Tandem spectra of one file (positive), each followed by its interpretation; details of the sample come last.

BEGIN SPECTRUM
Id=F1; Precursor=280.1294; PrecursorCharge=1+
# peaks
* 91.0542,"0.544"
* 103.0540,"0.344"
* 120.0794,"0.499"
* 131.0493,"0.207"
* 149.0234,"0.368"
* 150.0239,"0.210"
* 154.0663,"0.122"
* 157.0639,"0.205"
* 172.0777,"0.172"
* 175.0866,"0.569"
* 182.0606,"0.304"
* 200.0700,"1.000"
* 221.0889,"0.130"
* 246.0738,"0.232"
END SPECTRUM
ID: Level 3: C13H17N3O4 | [M+H]+ | asparaginyl-phenylalanine or isomer | NC(=O)CC(N)C(=O)NC(Cc1ccccc1)C(=O)O. Retention time: 170 s.
Peak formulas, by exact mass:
- 91.0542 = C7H7+ (loss of C6H11N3O4)
- 103.0540 = C8H7+ (loss of C5H11N3O4)
- 131.0493 = C9H7O+ (loss of C4H11N3O3)
- 149.0234 = C8H5O3+ (loss of C5H13N3O)
- 157.0639 = C9H7N3+•
- 175.0866 = C10H11N2O+ (loss of C3H7NO3)
- 182.0606 = C12H8NO+ (loss of CH10N2O3)
- 200.0700 = C12H10NO2+ (loss of CH8N2O2)

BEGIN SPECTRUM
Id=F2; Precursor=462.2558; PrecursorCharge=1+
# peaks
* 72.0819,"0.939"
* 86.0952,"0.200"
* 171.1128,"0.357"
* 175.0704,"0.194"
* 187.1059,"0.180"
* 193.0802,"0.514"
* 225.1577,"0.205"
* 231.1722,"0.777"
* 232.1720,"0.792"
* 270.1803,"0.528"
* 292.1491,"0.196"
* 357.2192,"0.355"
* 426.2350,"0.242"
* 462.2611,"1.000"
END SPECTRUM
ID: Composition C22H37N3NaO6+; not identified further. Another ion of the same compound would help confirm this. (p = 0.94). Retention time: 170 s.
Peak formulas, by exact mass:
- 72.0819 = C4H10N+
- 171.1128 = C8H15N2O2+
- 187.1059 = C6H16N2NaO3+
- 225.1577 = C10H22N2NaO2+
- 231.1722 = C14H24NaO+
- 292.1491 = C9H23N3NaO6+ (loss of C13H14)
- 357.2192 = C21H29N2O3+ (loss of CH8NNaO3)
- 462.2611 = precursor

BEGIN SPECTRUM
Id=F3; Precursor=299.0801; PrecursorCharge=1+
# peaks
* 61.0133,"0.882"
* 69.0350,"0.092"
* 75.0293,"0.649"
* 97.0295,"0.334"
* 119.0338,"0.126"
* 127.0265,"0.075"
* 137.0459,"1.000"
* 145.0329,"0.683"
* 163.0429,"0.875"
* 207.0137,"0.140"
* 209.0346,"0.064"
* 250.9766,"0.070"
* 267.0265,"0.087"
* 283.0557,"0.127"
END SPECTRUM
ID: Putatively 5'-Methylthioinosine (C11H14N4O4S, [M+H]+): CSCC1OC(n2cnc3c(=O)[nH]cnc32)C(O)C1O. Retention time: 175 s.
Peak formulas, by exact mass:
- 97.0295 = C5H5O2+
- 119.0338 = C4H7O4+ (loss of C7H8N4S)
- 137.0459 = C5H5N4O+ (piece *n1cnc2c(=O)[nH]cnc21)
- 145.0329 = C6H9O2S+ (loss of C5H6N4O2)
- 163.0429 = C6H11O3S+ (piece *C1OC(CSC)C(O)C1O)

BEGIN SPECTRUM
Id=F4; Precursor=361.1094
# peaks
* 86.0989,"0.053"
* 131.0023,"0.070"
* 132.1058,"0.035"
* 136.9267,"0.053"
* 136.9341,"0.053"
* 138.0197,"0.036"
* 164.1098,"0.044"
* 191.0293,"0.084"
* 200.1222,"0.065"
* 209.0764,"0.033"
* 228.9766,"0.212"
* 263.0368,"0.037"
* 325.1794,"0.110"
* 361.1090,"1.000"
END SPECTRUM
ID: Unassigned. Retention time: 177 s.

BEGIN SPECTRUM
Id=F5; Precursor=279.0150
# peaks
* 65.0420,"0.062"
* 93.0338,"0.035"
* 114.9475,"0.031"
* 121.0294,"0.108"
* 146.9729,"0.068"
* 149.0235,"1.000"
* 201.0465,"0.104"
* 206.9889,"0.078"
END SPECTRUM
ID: No annotation. Retention time: 178 s.

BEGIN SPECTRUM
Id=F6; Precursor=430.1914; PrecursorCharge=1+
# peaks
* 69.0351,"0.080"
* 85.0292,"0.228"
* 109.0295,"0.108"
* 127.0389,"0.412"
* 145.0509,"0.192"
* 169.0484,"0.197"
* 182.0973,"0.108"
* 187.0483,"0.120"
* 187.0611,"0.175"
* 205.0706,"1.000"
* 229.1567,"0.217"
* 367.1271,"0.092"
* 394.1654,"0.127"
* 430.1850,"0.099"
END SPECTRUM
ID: Ion C16H32NO12+, likely [M+NH4]+ of C16H28O12; structure open. Class: Organooxygen compounds. (p = 0.91). Retention time: 178 s.
Peak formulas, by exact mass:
- 85.0292 = C4H5O2+
- 109.0295 = C6H5O2+
- 127.0389 = C6H7O3+
- 182.0973 = C13H12N+
- 187.0483 = C7H9NO5+•
- 187.0611 = C8H11O5+
- 205.0706 = C8H13O6+

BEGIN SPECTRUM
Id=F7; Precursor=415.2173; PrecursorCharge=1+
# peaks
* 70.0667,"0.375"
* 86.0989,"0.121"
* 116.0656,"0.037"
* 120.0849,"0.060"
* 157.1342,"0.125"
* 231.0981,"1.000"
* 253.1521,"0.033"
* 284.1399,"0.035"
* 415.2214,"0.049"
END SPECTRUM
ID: Ion C18H31N4O7+, likely [M+H]+ of C18H30N4O7; structure open. (p = 0.99). Retention time: 179 s.
Peak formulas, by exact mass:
- 157.1342 = C8H17N2O+
- 231.0981 = C9H15N2O5+ (loss of C9H16N2O2)
- 415.2214 = precursor

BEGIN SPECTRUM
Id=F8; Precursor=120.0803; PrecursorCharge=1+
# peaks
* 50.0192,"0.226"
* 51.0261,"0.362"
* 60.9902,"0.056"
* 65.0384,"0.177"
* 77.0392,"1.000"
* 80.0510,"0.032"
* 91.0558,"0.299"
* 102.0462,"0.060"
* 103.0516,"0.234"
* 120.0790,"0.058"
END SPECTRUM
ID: Composition C8H10N+; not identified further. Possibly formed in the source. (p = 0.97). Retention time: 181 s.
Peak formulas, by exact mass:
- 65.0384 = C5H5+ (loss of C3H5N)
- 77.0392 = C6H5+ (loss of C2H5N)

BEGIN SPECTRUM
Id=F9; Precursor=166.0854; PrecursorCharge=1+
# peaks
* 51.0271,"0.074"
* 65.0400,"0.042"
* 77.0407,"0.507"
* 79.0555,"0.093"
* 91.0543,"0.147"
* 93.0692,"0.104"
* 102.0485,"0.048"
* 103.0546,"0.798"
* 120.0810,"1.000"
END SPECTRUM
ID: Composition C9H12NO2+; not identified further. (p = 0.92). Retention time: 181 s.
Peak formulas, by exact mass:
- 91.0543 = C7H7+ (loss of C2H5NO2)
- 93.0692 = C7H9+ (loss of C2H3NO2)
- 103.0546 = C8H7+ (loss of CH5NO2)
- 120.0810 = C8H10N+ (loss of CH2O2)

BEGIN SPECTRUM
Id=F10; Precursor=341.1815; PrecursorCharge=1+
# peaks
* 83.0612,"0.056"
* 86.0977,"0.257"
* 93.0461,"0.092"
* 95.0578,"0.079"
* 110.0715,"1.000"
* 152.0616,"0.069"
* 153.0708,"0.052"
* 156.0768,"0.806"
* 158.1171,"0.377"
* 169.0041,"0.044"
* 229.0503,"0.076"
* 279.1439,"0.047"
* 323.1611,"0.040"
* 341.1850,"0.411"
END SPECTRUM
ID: Ion C15H25N4O5+, likely [M+H]+ of C15H24N4O5; structure open. (p = 0.91). Retention time: 183 s.
Peak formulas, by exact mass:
- 83.0612 = C4H7N2+
- 110.0715 = C5H8N3+
- 153.0708 = C12H9+ (loss of C3H16N4O5)
- 156.0768 = C6H10N3O2+ (loss of C9H15NO3)
- 158.1171 = C8H16NO2+ (loss of C7H9N3O3)
- 341.1850 = precursor
Chance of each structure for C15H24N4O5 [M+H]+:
- CCC(C)C(NC(=O)C(C)O)C(=O)NC(Cc1cnc[nH]1)C(=O)O (in silico) 6%
- CC(C)CC(NC(=O)C(C)O)C(=O)NC(Cc1cnc[nH]1)C(=O)O (in silico) 6%
- something else 88%

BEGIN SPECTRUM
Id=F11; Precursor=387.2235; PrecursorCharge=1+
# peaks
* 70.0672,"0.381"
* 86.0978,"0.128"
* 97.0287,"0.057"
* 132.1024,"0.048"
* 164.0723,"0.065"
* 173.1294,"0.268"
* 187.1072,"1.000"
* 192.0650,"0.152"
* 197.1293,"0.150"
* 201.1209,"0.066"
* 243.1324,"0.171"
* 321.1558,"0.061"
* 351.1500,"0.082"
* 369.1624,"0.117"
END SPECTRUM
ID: Ion C17H31N4O6+, likely [M+H]+ of C17H30N4O6; structure open. (p = 0.94). Retention time: 190 s.
Peak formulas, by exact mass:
- 97.0287 = C5H5O2+
- 132.1024 = C6H14NO2+
- 173.1294 = C8H17N2O2+
- 187.1072 = C8H15N2O3+
- 192.0650 = C10H10NO3+ (loss of C7H21N3O3)
- 197.1293 = C10H17N2O2+ (loss of C7H14N2O4)
- 321.1558 = C15H21N4O4+ (loss of C2H10O2)

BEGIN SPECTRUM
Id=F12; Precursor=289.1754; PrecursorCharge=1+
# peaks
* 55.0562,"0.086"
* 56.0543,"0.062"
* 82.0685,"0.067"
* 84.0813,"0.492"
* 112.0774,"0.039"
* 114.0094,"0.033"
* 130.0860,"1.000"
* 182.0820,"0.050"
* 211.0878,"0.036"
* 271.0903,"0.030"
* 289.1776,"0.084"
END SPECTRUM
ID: Ion C13H25N2O5+, likely [M+H]+ of C13H24N2O5; structure open. Class: Carboxylic acids and derivatives. (p = 0.96). Retention time: 204 s.
Peak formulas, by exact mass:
- 84.0813 = C5H10N+
- 130.0860 = C6H12NO2+ (loss of C7H13NO3)
- 289.1776 = precursor

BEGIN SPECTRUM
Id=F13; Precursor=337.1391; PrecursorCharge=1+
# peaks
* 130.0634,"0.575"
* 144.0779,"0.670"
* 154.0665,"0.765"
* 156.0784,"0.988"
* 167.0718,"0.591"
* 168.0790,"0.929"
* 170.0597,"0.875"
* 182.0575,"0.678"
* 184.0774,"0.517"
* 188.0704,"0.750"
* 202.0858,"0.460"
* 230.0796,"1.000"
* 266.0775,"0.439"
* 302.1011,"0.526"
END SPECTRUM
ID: Ion C16H21N2O6+, likely [M+H]+ of C16H20N2O6; structure open. (p = 0.95). Retention time: 204 s.
Peak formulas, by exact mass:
- 168.0790 = C9H12O3+•
- 170.0597 = C11H8NO+ (loss of C5H13NO5)
- 182.0575 = C9H10O4+•
- 188.0704 = C11H10NO2+ (loss of C5H11NO4)
- 202.0858 = C12H12NO2+ (loss of C4H9NO4)
- 230.0796 = C10H14O6+•
- 266.0775 = C13H14O6+•

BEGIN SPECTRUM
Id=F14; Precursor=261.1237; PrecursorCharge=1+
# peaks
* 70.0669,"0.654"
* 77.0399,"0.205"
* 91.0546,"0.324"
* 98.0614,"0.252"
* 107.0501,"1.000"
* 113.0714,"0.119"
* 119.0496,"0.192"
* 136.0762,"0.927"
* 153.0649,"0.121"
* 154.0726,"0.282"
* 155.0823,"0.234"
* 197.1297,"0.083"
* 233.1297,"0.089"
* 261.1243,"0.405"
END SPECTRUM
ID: [M+H]+ of C14H16N2O3: cyclo(tyrosyl-prolyl), O=C1NC(Cc2ccc(O)cc2)C(=O)N2CCCC12, or an isomer much like it. (p = 0.96). Retention time: 205 s.
Peak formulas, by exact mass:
- 91.0546 = C7H7+ (loss of C7H10N2O3)
- 107.0501 = C7H7O+ (loss of C7H10N2O2)
- 113.0714 = C5H9N2O+ (loss of C9H8O2)
- 119.0496 = C8H7O+ (loss of C6H10N2O2)
- 136.0762 = C8H10NO+ (loss of C6H7NO2)
- 155.0823 = C7H11N2O2+ (loss of C7H6O)
- 233.1297 = C13H17N2O2+ (loss of CO)
- 261.1243 = precursor
Chance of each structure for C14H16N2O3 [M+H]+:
- cyclo(tyrosyl-prolyl), O=C1NC(Cc2ccc(O)cc2)C(=O)N2CCCC12 96%
- something else 4%

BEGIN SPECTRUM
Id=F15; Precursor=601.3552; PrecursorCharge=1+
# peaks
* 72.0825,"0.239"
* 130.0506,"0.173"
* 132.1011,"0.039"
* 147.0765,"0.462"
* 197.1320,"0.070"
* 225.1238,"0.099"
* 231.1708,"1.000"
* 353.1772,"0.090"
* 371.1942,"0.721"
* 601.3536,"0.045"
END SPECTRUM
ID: Ion C27H49N6O9+, likely [M+H]+ of C27H48N6O9; structure open. (p = 0.98). Retention time: 211 s.
Peak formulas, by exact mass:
- 130.0506 = C5H8NO3+
- 147.0765 = C5H11N2O3+
- 197.1320 = C15H17+
- 225.1238 = C11H17N2O3+
- 231.1708 = C11H23N2O3+
- 353.1772 = C11H25N6O7+
- 371.1942 = C16H27N4O6+
- 601.3536 = precursor

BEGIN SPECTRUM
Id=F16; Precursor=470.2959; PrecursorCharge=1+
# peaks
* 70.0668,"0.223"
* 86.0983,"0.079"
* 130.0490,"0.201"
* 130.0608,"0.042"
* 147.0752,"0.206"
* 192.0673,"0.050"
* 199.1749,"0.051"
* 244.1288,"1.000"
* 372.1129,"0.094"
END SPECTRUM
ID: Ion C22H40N5O6+, likely [M+H]+ of C22H39N5O6; structure open. (p = 0.93). Retention time: 215 s.
Peak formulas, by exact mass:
- 130.0608 = C4H8N3O2+
- 244.1288 = C10H18N3O4+

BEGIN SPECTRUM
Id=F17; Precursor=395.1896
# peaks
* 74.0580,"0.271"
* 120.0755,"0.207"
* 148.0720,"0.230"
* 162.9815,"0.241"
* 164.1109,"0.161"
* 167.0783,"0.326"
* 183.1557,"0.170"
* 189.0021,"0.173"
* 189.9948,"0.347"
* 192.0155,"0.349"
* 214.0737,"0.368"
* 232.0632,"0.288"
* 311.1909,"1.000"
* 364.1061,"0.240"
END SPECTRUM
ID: No confident match or formula. Retention time: 216 s.

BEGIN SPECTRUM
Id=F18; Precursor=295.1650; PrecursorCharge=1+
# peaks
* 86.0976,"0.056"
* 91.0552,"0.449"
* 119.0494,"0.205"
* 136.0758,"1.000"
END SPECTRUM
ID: C15H22N2O4, seen as [M+H]+. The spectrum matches H-Tyr-Leu-OH, CC(C)CC(NC(=O)C(N)Cc1ccc(O)cc1)C(=O)O (MSI level 2). Alternative with the same formula: H-Tyr-Ile-OH (CCC(C)C(NC(=O)C(N)Cc1ccc(O)cc1)C(=O)O). Retention time: 217 s.
Peak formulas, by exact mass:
- 91.0552 = C7H7+
- 119.0494 = C8H7O+ (loss of C7H16N2O3)
- 136.0758 = C8H10NO+ (loss of C7H13NO3)

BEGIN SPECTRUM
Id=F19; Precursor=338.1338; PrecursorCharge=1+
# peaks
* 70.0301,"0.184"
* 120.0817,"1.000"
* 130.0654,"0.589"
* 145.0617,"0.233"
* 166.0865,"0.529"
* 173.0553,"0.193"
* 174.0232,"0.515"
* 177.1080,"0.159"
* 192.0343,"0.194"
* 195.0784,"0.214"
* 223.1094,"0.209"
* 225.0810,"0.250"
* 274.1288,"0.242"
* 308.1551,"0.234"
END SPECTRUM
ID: Ion C15H20N3O6+, likely [M+H]+ of C15H19N3O6; structure open. (p = 0.90). Retention time: 217 s.
Peak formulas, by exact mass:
- 120.0817 = C8H10N+
- 130.0654 = C9H8N+
- 145.0617 = C5H9N2O3+ (loss of C10H11NO3)
- 166.0865 = C9H12NO2+ (loss of C6H8N2O4)
- 173.0553 = C6H9N2O4+ (loss of C9H11NO2)
- 195.0784 = C12H9N3+•
Chance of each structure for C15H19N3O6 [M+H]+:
- Gly-Asp-Phe, NCC(=O)NC(CC(=O)O)C(=O)NC(Cc1ccccc1)C(=O)O 9%
- Asp-Gly-Phe, NC(CC(=O)O)C(=O)NCC(=O)NC(Cc1ccccc1)C(=O)O 4%
- something else 87%

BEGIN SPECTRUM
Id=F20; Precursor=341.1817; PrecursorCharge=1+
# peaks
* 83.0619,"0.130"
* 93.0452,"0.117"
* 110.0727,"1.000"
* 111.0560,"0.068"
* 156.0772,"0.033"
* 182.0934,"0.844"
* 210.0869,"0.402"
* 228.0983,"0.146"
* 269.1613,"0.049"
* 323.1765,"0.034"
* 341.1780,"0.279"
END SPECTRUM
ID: Ion C15H25N4O5+, likely [M+H]+ of C15H24N4O5; structure open. (p = 1.00). Retention time: 219 s.
Peak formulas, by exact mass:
- 93.0452 = C5H5N2+
- 111.0560 = C5H7N2O+
- 182.0934 = C8H12N3O2+ (loss of C7H13NO3)
- 210.0869 = C9H12N3O3+ (loss of C6H13NO2)
- 228.0983 = C9H14N3O4+ (loss of C6H11NO)
- 269.1613 = C12H21N4O3+ (loss of C3H4O2)
Chance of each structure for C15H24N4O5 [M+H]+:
- CC(C)CC(NC(=O)C(Cc1cnc[nH]1)NC(=O)C(C)O)C(=O)O (in silico) 9%
- CCC(C)C(NC(=O)C(Cc1cnc[nH]1)NC(=O)C(C)O)C(=O)O (in silico) 3%
- something else 88%

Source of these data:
Source given for the study: vinegar
Instrument: Agilent 5977B,  TripleTOF5600
Sample metadata: material: commercial vinegar
Title: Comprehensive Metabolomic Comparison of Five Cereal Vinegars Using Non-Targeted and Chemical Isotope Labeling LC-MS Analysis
